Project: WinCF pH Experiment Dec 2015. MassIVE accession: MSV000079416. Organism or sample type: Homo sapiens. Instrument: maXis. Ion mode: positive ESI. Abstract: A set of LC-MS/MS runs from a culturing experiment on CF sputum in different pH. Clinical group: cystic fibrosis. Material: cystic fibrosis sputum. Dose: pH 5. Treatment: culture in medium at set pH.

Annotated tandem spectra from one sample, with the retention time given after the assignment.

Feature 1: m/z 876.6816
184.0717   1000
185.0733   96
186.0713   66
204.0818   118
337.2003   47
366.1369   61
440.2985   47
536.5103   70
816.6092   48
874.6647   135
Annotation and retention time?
Lipid: PC O-44:6 (C52H94NO7P, [M+H]+). Retention time: 8.1 min.

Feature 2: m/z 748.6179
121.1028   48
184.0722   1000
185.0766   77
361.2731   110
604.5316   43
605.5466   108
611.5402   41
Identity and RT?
Lipid: PC O-34:0 (C42H86NO7P, [M+H]+). Retention time: 7.5 min.

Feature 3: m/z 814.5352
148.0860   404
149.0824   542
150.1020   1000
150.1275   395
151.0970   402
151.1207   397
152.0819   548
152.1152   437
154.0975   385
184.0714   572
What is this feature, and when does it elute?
Precursor ion composition C47H77NO8P+; no structure assigned. Retention time: 11.4 min.

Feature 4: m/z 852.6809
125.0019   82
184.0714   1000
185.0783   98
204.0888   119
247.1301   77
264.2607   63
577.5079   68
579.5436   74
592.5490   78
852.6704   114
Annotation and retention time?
Main product ions: 579.5436 C41H71O+, 247.1301 C15H19O3+. [M+H]+ of PC O-42:4, C50H94NO7P (rule-based lipid annotation). Retention time: 7.4 min.

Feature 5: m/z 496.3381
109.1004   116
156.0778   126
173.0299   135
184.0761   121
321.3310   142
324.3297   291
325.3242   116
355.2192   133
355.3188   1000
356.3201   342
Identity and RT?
Composition C24H51NO7P+; not identified further. Confidence 0.98. Retention time: 7.4 min.

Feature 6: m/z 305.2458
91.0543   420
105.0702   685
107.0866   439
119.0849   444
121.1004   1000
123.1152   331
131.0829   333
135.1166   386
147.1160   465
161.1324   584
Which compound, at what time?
Main product ions: 161.1324 C12H17+, 147.1160 C11H15+, 121.1004 C9H13+, 119.0849 C9H11+, 105.0702 C8H9+, 91.0543 C7H7+. Composition C20H33O2+; not identified further. Confidence 1.00. Retention time: 8.1 min.

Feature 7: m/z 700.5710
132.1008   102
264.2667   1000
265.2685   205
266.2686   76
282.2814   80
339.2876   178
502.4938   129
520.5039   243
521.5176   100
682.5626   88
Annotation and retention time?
Fragments are those of a hexosylceramide. Mass fits HexCer 18:1;O2/16:0, C40H77NO8, as [M+H]+. Retention time: 10.2 min.

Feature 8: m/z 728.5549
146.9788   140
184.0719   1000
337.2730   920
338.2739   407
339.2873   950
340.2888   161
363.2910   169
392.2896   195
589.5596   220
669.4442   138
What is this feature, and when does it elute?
Composition C41H79NO7P+; not identified further. Class: Glycerophospholipids. Confidence 1.00. Retention time: 9.6 min.

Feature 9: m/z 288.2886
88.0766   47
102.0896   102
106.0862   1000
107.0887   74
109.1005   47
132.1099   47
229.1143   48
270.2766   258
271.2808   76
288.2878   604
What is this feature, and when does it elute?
Main product ions: 270.2766 C17H36NO+, 106.0862 C4H12NO2+. Composition C17H38NO2+; not identified further. Confidence 0.97. Retention time: 5.8 min.
Candidates for C17H34O2 [M+NH4]+, with the chance of each: Methyl hexadecanoate, CCCCCCCCCCCCCCCC(=O)OC (30%) | FA 17:0, CCCCCCCCCCCCCCCCC(=O)O (11%) | none of these (59%)

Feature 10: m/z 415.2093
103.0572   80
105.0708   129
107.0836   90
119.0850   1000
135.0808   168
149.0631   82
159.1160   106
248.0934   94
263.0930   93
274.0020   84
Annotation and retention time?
Composition C24H31O6+; not identified further. Confidence 0.98. Retention time: 5.7 min.
Candidates, with the chance of each: Dimethyldibenzylidene sorbitol, Cc1ccc(C2OC3COC(c4ccc(C)c(C)c4)OC3C(C(O)CO)O2)cc1C as [M+H]+ (14%) | COCC(Cc1ccc(OC)c(OC)c1)C(COC)Cc1cc(OC)c2c(c1)OCO2 as [M+H-H2O]+ (5%) | none of these (81%)

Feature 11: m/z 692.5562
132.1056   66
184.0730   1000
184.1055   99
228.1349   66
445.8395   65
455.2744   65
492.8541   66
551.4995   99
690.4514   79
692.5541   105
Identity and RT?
Fragments: 551.4995 C35H67O4+, 228.1349 C8H23NO4P+. Lipid: PC O-30:0 (C38H78NO7P, [M+H]+). Retention time: 9.5 min.

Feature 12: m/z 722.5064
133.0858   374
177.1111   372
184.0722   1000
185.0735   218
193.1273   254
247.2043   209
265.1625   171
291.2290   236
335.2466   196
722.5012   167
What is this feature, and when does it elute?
Fragments: 291.2290 C19H31O2+, 247.2043 C17H27O+. Ion formula probably C41H73NO7P+. Confidence 0.58. Retention time: 7.0 min.
